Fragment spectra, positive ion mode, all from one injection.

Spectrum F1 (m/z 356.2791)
356.279 (100, precursor), 297.206 (16, C17H29O4+ (loss of C3H9N)), 213.182 (13), 85.028 (10, C4H5O2+), 113.073 (7), 298.214 (7), 299.200 (5), 144.103 (4, C7H14NO2+), 322.271 (4), 85.044 (4), 209.033 (4), 99.078 (4), 300.138 (4), 112.086 (4), 214.190 (3), 281.339 (3), 313.216 (3), 177.175 (3), 197.180 (3), 354.262 (3), 121.101 (3, C9H13+), 324.075 (3)
Result: Level 3: CAR 13:1 | C20H37NO4 | [M+H]+. Eluted at 4.9 min.

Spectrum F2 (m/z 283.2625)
265.254 (100, C18H33O+ (loss of H2O)), 247.241 (49, C18H31+ (loss of 2 H2O)), 283.263 (43, precursor), 167.143 (36, C11H19O+), 195.174 (30, C13H23O+ (loss of C5H12O)), 153.129 (28, C10H17O+), 199.169 (27, C12H23O2+ (loss of C6H12)), 111.081 (23, C7H11O+), 95.085 (21, C7H11+), 109.101 (21, C8H13+), 266.258 (20), 101.060 (20), 97.100 (18, C7H13+), 171.135 (18), 127.148 (17), 149.132 (17, C11H17+), 99.117 (16), 163.146 (16), 185.153 (16, C11H21O2+ (loss of C7H14)), 213.187 (16), 97.066 (15, C6H9O+), 248.243 (15)
Result: C18H34O2, [M+H]+: FA 18:1 or an isomer (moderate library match). Class: fatty acid. Eluted at 7.7 min.

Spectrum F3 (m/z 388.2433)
239.138 (100, C12H19N2O3+), 257.150 (36, C12H21N2O4+), 240.141 (29), 171.078 (28, C7H11N2O3+), 128.107 (23, C7H14NO+), 370.234 (19, C18H32N3O5+ (loss of H2O)), 388.241 (16, precursor), 129.112 (11), 211.143 (11, C11H19N2O2+), 143.081 (10, C6H11N2O2+), 194.117 (10, C11H16NO2+), 386.174 (9), 111.081 (9, C7H11O+), 261.144 (9, C11H21N2O5+), 258.151 (7), 129.066 (7, C5H9N2O2+), 369.166 (7), 242.143 (7), 371.222 (7, C18H31N2O6+ (loss of NH3)), 84.043 (6, C4H6NO+), 243.134 (6, C11H19N2O4+), 353.228 (6)
Result: Likely formula C18H33N3O6 ([M+H]+, ion C18H34N3O6+). Eluted at 3.3 min.

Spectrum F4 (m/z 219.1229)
183.103 (100, C10H15O3+ (loss of 2 H2O)), 159.102 (41, C8H15O3+ (loss of C2H4O2)), 95.086 (24, C7H11+), 184.103 (21), 133.038 (20), 155.105 (17, C9H15O2+ (loss of CH2O2 + H2O)), 160.115 (16), 137.114 (16), 119.089 (15), 91.051 (15), 99.068 (15), 165.093 (14, C10H13O2+ (loss of 3 H2O)), 210.120 (14), 104.997 (13), 133.087 (13, C6H13O3+ (loss of C4H6O2)), 156.110 (13), 183.077 (13), 137.095 (11, C9H13O+ (loss of CH6O4)), 185.151 (11), 93.069 (10, C7H9+), 83.092 (10), 141.089 (9)
Result: Composition C10H19O5+; not identified further. Eluted at 3.2 min.

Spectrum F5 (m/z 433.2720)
433.276 (100, precursor), 237.222 (99, C16H29O+), 162.022 (58), 416.243 (55), 415.272 (33, C24H33F2N4+ (loss of H2O)), 97.099 (23), 144.011 (23), 340.226 (23), 417.244 (21), 297.141 (20), 418.243 (18), 315.072 (18), 431.288 (18), 163.146 (17), 108.091 (17, C3H11FN3+), 370.246 (16), 304.185 (15), 386.194 (15), 139.056 (15, C8H8FO+), 153.176 (15), 111.108 (14), 133.063 (14)
Result: C24H35F2N4O+ fits the precursor and fragments; [M+H]+ of C24H34F2N4O. Structure not assigned. Eluted at 5.1 min.

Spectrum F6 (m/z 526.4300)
526.433 (100, precursor), 509.405 (82, C27H57O8+ (loss of NH3)), 133.086 (43), 510.405 (42, C26H56NO8+ (loss of CH4)), 177.111 (28), 89.060 (18), 271.260 (10, C17H35O2+), 265.166 (9, C12H25O6+), 327.204 (9, C14H31O8+), 221.135 (8), 85.103 (8, C6H13+), 315.289 (7), 183.214 (7), 523.361 (7), 313.212 (6), 359.310 (5), 487.733 (5), 87.043 (5, C4H7O2+), 161.114 (5), 183.074 (5), 175.100 (5), 97.102 (5, C7H13+)
Result: Composition C27H60NO8+; not identified further. Likely class: Organooxygen compounds. Eluted at 7.0 min.

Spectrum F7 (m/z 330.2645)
330.265 (100, precursor), 271.190 (17, C15H27O4+ (loss of C3H9N)), 85.029 (13, C4H5O2+), 328.250 (10), 144.103 (6, C7H14NO2+), 96.090 (6), 270.178 (5), 187.174 (4), 295.122 (4), 187.124 (3), 99.121 (3), 292.200 (3), 328.221 (3), 144.043 (3), 272.203 (3), 285.257 (3), 277.218 (3, C18H29O2+ (loss of 2 H2O + NH3)), 293.175 (3), 85.002 (3), 141.168 (3), 271.134 (3), 169.162 (3)
Result: CAR 11:0, C18H35NO4, [M+H]+; acylcarnitine by its class-specific fragments. Eluted at 4.5 min.

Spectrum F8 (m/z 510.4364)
493.408 (100, C27H57O7+ (loss of NH3)), 510.436 (82, precursor), 494.412 (67), 283.176 (43, C12H27O7+), 177.111 (31), 133.086 (24), 89.059 (20), 284.178 (16), 299.293 (14), 495.404 (11), 428.345 (11), 427.336 (10), 141.172 (9), 495.364 (9), 235.202 (8), 193.118 (8), 134.088 (8), 131.069 (8, C6H11O3+), 132.011 (8), 178.117 (7), 101.098 (7), 507.980 (7)
Result: Composition C27H60NO7+; not identified further. Another ion of the same compound would help confirm this. Eluted at 7.7 min.

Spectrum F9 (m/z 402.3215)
402.320 (100, precursor), 400.301 (12), 289.138 (7), 203.090 (7, C9H15O5+), 85.028 (6, C4H5O2+), 98.999 (6), 198.202 (6), 157.085 (6, C8H13O3+), 384.970 (6), 74.874 (5), 303.844 (5), 325.236 (5, C19H33O4+ (loss of C3H11NO)), 109.102 (5, C8H13+), 145.032 (5), 145.050 (5, C6H9O4+), 182.075 (5), 290.189 (5), 367.274 (5), 197.188 (5, C13H25O+), 362.895 (5), 382.921 (5), 95.072 (4)
Result: [M+H]+ of CAR 15:0;O, C22H43NO5 (rule-based lipid annotation). The places of the oxygens and of any double bond are not determined. Eluted at 5.1 min.

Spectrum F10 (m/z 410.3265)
410.327 (100, precursor), 351.254 (12, C21H35O4+ (loss of C3H9N)), 85.029 (6, C4H5O2+), 395.290 (3), 352.255 (3), 95.085 (3, C7H11+), 109.103 (2, C8H13+), 249.221 (2, C17H29O+), 193.195 (2, C14H25+), 231.214 (1), 267.233 (1, C17H31O2+), 133.103 (1, C10H13+), 159.077 (1), 175.144 (1), 123.084 (1), 221.225 (1, C16H29+), 165.163 (1, C12H21+), 385.156 (1), 135.116 (1, C10H15+), 161.129 (1), 144.102 (1, C7H14NO2+), 387.655 (1)
Result: CAR 17:2, C24H43NO4, [M+H]+; acylcarnitine by its class-specific fragments. Double-bond position and branching are not determined. Eluted at 5.8 min.

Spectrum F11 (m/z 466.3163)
412.286 (100, C26H38NO3+ (loss of 3 H2O)), 430.298 (74, C26H40NO4+ (loss of 2 H2O)), 337.256 (46), 466.317 (25, precursor), 448.305 (25, C26H42NO5+ (loss of H2O)), 413.289 (22), 319.243 (17, C24H31+), 431.301 (15), 209.132 (14, C16H17+), 199.150 (13, C15H19+), 338.258 (12), 227.146 (12, C16H19O+), 213.164 (12, C16H21+), 227.179 (10, C17H23+), 185.133 (10, C14H17+), 449.311 (9), 225.167 (9), 414.292 (8), 158.082 (7, C7H12NO3+ from *C(C)CCC(=O)NCC(=O)O), 355.263 (6), 169.101 (6, C13H13+), 432.305 (5)
Result: Putatively glycocholic acid (C26H43NO6, [M+H]+): CC(CCC(=O)NCC(=O)O)C1CCC2C3C(O)CC4CC(O)CCC4(C)C3CC(O)C12C. (Lipids and lipid-like molecules / Steroids and steroid derivatives). Eluted at 4.2 min.

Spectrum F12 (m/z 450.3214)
414.301 (100, C26H40NO3+ (loss of 2 H2O)), 432.312 (34, C26H42NO4+ (loss of H2O)), 415.305 (28), 339.268 (22, C24H35O+), 433.313 (16), 215.180 (13, C16H23+), 321.256 (11, C24H33+), 158.081 (8, C7H12NO3+), 254.202 (8), 199.146 (7, C15H19+), 185.130 (7, C14H17+), 416.312 (6), 175.148 (6, C13H19+), 434.321 (6), 201.166 (6, C15H21+), 229.159 (6, C16H21O+), 211.141 (5), 213.162 (5, C16H21+), 322.260 (5), 266.173 (5, C15H24NO3+), 238.150 (5), 159.119 (5)
Result: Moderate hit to Glycoursodeoxycholic acid, C1CC2C3C(O)CC4CC(O)CCC4(C)C3CCC2(C)C1C(C)CCC(=O)NCC(=O)O; C26H43NO5 as [M+H]+. The formula is firmer than the structure. Belongs to Steroids and steroid derivatives. Eluted at 4.8 min.

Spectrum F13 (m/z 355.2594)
129.066 (100, C5H9N2O2+), 147.077 (87, C5H11N2O3+), 130.049 (73, C5H8NO3+), 355.261 (44, precursor), 95.086 (31, C7H11+), 101.071 (28, C4H9N2O+), 209.195 (24), 228.238 (22), 211.207 (22, C14H27O+), 340.243 (20), 85.011 (19), 338.241 (19), 84.049 (16), 97.102 (16, C7H13+), 129.126 (14, C8H17O+), 193.197 (14, C14H25+), 276.238 (14), 131.054 (13), 215.202 (13, C13H27O2+), 123.115 (12), 144.099 (12), 227.222 (12)
Result: Composition C19H35N2O4+; not identified further. Likely class: Carboxylic acids and derivatives. Eluted at 5.2 min.

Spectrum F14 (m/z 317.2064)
130.050 (100, C5H8NO3+), 317.207 (91, precursor), 299.197 (91, C15H27N2O4+ (loss of H2O)), 147.076 (67, C5H11N2O3+), 129.066 (34, C5H9N2O2+), 153.128 (24, C10H17O+), 300.200 (24), 170.154 (20, C10H20NO+), 282.170 (20, C15H24NO4+ (loss of H2O + NH3)), 95.086 (13, C7H11+), 101.073 (12), 283.174 (12), 271.200 (10, C14H27N2O3+ (loss of CH2O2)), 281.189 (10, C15H25N2O3+ (loss of 2 H2O)), 108.089 (9), 111.119 (9, C8H15+), 147.110 (9), 154.139 (8), 188.165 (8, C10H22NO2+), 307.976 (8), 140.106 (8, C8H14NO+), 233.171 (8)
Result: Likely formula C15H28N2O5 ([M+H]+, ion C15H29N2O5+). Likely class: Carboxylic acids and derivatives. Eluted at 3.6 min.
Ranked candidates for C15H28N2O5 [M+H]+: 3-hydroxydecanoyl glutamine, CCCCCCCC(O)CC(=O)NC(CCC(N)=O)C(=O)O (in silico) (9%); NC(=O)CCC(NC(=O)CCCCCCCCCO)C(=O)O (in silico) (4%); other (87%)

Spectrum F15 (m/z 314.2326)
314.232 (100, precursor), 255.159 (26, C14H23O4+ (loss of C3H9N)), 85.029 (12, C4H5O2+), 153.125 (8), 171.139 (5, C10H19O2+), 149.059 (5, C9H9O2+), 256.159 (5), 154.133 (5), 212.202 (5, C13H26NO+), 95.071 (4), 129.096 (3), 221.055 (3), 121.101 (3, C9H13+), 271.217 (3), 77.008 (3), 139.037 (3, C7H7O3+), 273.217 (3), 161.093 (3), 227.164 (3, C13H23O3+ (loss of C4H9NO)), 235.132 (3), 83.074 (2), 111.074 (2)
Result: acylcarnitine; CAR 10:1; C17H31NO4; [M+H]+. Eluted at 4.1 min.

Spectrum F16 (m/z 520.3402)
184.075 (100), 520.335 (74, precursor), 337.274 (22, C21H37O3+), 490.949 (15), 399.766 (13), 104.108 (12, C5H14NO+), 270.231 (12), 271.214 (12), 258.119 (12), 150.973 (10), 298.096 (10), 303.203 (10), 235.013 (9), 499.479 (9), 201.111 (9, C10H17O4+), 395.928 (9), 163.023 (9), 269.202 (9), 375.846 (9), 503.301 (8), 367.167 (8), 486.054 (8)
Result: Level 3: LPC 18:2 | C26H50NO7P | [M+H]+. Eluted at 5.7 min.

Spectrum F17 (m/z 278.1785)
261.152 (100, C13H25O3S+ (loss of NH3)), 278.180 (54, precursor), 157.160 (36, C10H21O+), 97.101 (24, C7H13+), 83.084 (24, C6H11+), 139.148 (11, C10H19+), 259.135 (8), 262.157 (8), 269.139 (7), 121.040 (7), 180.023 (7), 261.106 (6), 221.159 (6, C11H25O2S+ (loss of C2H3NO)), 230.139 (6), 121.097 (6), 122.028 (6, C3H8NO2S+), 141.138 (6), 157.185 (6), 260.888 (6), 81.070 (5, C6H9+), 119.083 (5), 162.028 (5)
Result: Composition C13H28NO3S+; not identified further. Likely class: Carboxylic acids and derivatives. Eluted at 3.7 min.

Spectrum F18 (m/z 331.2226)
331.223 (100, precursor), 313.212 (85, C16H29N2O4+ (loss of H2O)), 130.050 (80, C5H8NO3+), 129.065 (56, C5H9N2O2+), 147.076 (46, C5H11N2O3+), 167.144 (27, C11H19O+), 184.170 (23, C11H22NO+), 296.188 (21, C16H26NO4+ (loss of H2O + NH3)), 314.214 (18), 131.055 (9), 168.142 (9), 149.133 (8, C11H17+), 84.044 (8, C4H6NO+), 97.062 (7), 295.201 (7, C16H27N2O3+ (loss of 2 H2O)), 297.188 (7), 101.067 (6), 148.084 (6), 268.193 (6, C15H26NO3+ (loss of CH5NO2)), 167.178 (5, C12H23+), 179.139 (5, C7H19N2O3+), 185.180 (5)
Result: Likely formula C16H30N2O5 ([M+H]+, ion C16H31N2O5+). Likely class: Carboxylic acids and derivatives. Eluted at 4.0 min.

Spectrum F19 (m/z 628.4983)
628.501 (100, precursor), 611.475 (20, C32H67O10+ (loss of NH3)), 133.086 (18, C6H13O3+), 177.112 (9, C8H17O4+), 612.475 (7, C31H66NO10+ (loss of CH4)), 117.093 (7, C6H13O2+), 545.397 (6), 89.061 (6, C4H9O2+), 197.226 (5, C14H29+), 285.277 (5, C18H37O2+), 613.482 (4), 97.102 (4, C7H13+), 221.141 (3), 415.251 (3, C18H39O10+), 111.118 (3, C8H15+), 127.145 (3), 371.236 (3), 329.310 (3), 189.093 (3), 546.412 (2), 283.172 (2), 90.063 (2)
Result: Composition C32H70NO10+; not identified further. Likely class: Organooxygen compounds. Eluted at 7.3 min.

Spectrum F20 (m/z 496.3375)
496.340 (100, precursor), 184.074 (83), 104.108 (42, C5H14NO+), 478.339 (17), 221.109 (16), 313.277 (15), 217.077 (15), 104.092 (14), 185.080 (14), 297.168 (14), 186.063 (14), 125.007 (13), 133.091 (13), 479.335 (13), 126.107 (13), 314.285 (13, C22H36N+), 97.100 (12, C7H13+), 105.102 (12), 419.234 (12), 147.115 (12), 428.232 (11), 477.784 (10)
Result: [M+H]+ of LPC 16:0, C24H50NO7P (rule-based lipid annotation). The spectrum gives chain length, not branching or attachment site. Eluted at 5.9 min.

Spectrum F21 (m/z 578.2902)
578.292 (100, precursor), 440.266 (30), 457.270 (29), 444.240 (27), 307.160 (23), 223.175 (22), 529.713 (20), 527.972 (19), 571.843 (19), 138.130 (18), 200.051 (18), 295.139 (18, C13H19N4O4+), 237.064 (17), 324.136 (17), 344.222 (17), 121.044 (17, C8H6F+), 201.021 (17), 279.891 (17), 440.404 (17), 542.258 (17), 560.282 (17, C30H35FN7O3+ (loss of H2O)), 575.293 (16)
Result: Level 4: C30H36FN7O4 | [M+H]+. Eluted at 3.5 min.

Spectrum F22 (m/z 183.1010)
95.084 (100, C7H11+ (loss of C3H4O3)), 137.094 (64, C9H13O+ (loss of CH2O2)), 109.101 (36, C8H13+ (loss of C2H2O3)), 183.102 (32, precursor), 113.059 (29, C6H9O2+ (loss of C4H6O)), 96.092 (28), 155.109 (23, C9H15O2+ (loss of CO)), 131.070 (14, C6H11O3+ (loss of C4H4)), 159.969 (14), 119.086 (14, C9H11+ (loss of CH2O2 + H2O)), 101.057 (13), 113.101 (13), 80.063 (13), 93.072 (12), 97.076 (11), 165.086 (11), 138.102 (11), 96.079 (10), 177.974 (10), 99.080 (10, C6H11O+ (loss of C4H4O2)), 110.103 (8), 166.988 (8)
Result: Composition C10H15O3+; not identified further. Eluted at 3.9 min.

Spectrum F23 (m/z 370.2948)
370.296 (100, precursor), 268.264 (21, C17H34NO+), 85.028 (13, C4H5O2+), 311.222 (13, C18H31O4+ (loss of C3H9N)), 227.198 (6, C14H27O2+), 209.190 (5, C14H25O+), 144.103 (4, C7H14NO2+), 312.224 (4), 269.269 (3), 313.240 (3), 210.192 (2), 111.115 (2, C8H15+), 97.101 (1, C7H13+), 121.101 (1, C9H13+), 137.133 (1, C10H17+), 314.243 (1), 145.102 (1, C11H13+), 243.152 (1), 228.206 (1), 214.207 (1), 162.098 (1), 86.034 (1)
Result: Level 3: CAR 14:1 | C21H39NO4 | [M+H]+. Eluted at 5.3 min.

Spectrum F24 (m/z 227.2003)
209.190 (100, C14H25O+ (loss of H2O)), 227.200 (59, precursor), 191.181 (38, C14H23+ (loss of 2 H2O)), 153.127 (29, C10H17O+ (loss of C4H10O)), 97.066 (26, C6H9O+), 125.095 (26, C8H13O+), 135.102 (26), 157.126 (24), 111.081 (23, C7H11O+), 191.159 (22), 192.180 (22), 143.104 (20), 93.078 (18), 125.135 (17), 137.133 (16, C10H17+ (loss of C4H10O2)), 121.102 (16, C9H13+), 168.180 (16), 95.086 (15, C7H11+), 97.092 (15), 107.071 (15), 115.076 (15, C6H11O2+), 198.149 (15)
Result: Composition C14H27O2+; not identified further. Eluted at 6.5 min.
Ranked candidates for C14H26O2 [M+H]+: delta-Tetradecalactone, CCCCCCCCCC1CCCC(=O)O1 (9%); other (91%)

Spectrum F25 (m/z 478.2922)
337.274 (100, C21H37O3+), 225.103 (20), 313.163 (19), 216.068 (19, C12H10NO3+), 115.075 (18, C6H11O2+), 177.167 (18), 438.237 (18), 91.053 (17, C7H7+), 442.378 (17), 245.221 (17), 338.271 (17, C20H36NO3+), 333.984 (16), 175.145 (15), 367.183 (14), 377.264 (14), 459.334 (14), 217.117 (13), 240.226 (13), 244.034 (13, C9H11NO5P+), 306.241 (13, C19H32NO2+), 478.297 (13, precursor), 264.247 (13)
Result: Fragments are those of a lysophosphatidylethanolamine. Mass fits LPE 18:2, C23H44NO7P, as [M+H]+. Eluted at 5.6 min.

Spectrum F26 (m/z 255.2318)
237.223 (100, C16H29O+ (loss of H2O)), 219.213 (99, C16H27+ (loss of 2 H2O)), 255.234 (63, precursor), 121.101 (46, C9H13+), 220.213 (40), 163.150 (36), 238.224 (33), 97.100 (30, C7H13+), 177.164 (29, C13H21+ (loss of C3H10O2)), 125.097 (28, C8H13O+), 123.119 (26, C9H15+), 181.158 (24, C12H21O+ (loss of C4H10O)), 139.110 (24, C9H15O+), 153.128 (24, C10H17O+), 101.062 (23), 185.157 (23), 195.170 (22), 135.118 (21, C10H15+), 143.102 (21), 157.124 (20, C9H17O2+ (loss of C7H14)), 81.067 (16), 138.135 (16)
Result: Composition C16H31O2+; not identified further. Eluted at 7.2 min.

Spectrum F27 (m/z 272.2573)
254.247 (100, C16H32NO+ (loss of H2O)), 255.248 (21), 272.257 (21, precursor), 236.238 (18, C16H30N+ (loss of 2 H2O)), 224.237 (15, C15H30N+ (loss of CH4O2)), 107.083 (14), 168.900 (12), 254.213 (12), 198.140 (12), 230.928 (10), 247.092 (10), 137.130 (10), 175.105 (10), 235.074 (10), 243.133 (10), 252.161 (10), 257.029 (10), 195.149 (9), 121.103 (9), 237.002 (9), 254.208 (8), 256.174 (8)
Result: Composition C16H34NO2+; not identified further. Eluted at 4.9 min.

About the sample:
Sample origin: Homo sapiens
Instrument: maXis
Clinical group: healthy
Time: Week 7
Material: skin swab, armpit
Method: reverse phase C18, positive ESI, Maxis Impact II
Study: Lululemon clothes study
Keywords: clothes, beauty
Accession: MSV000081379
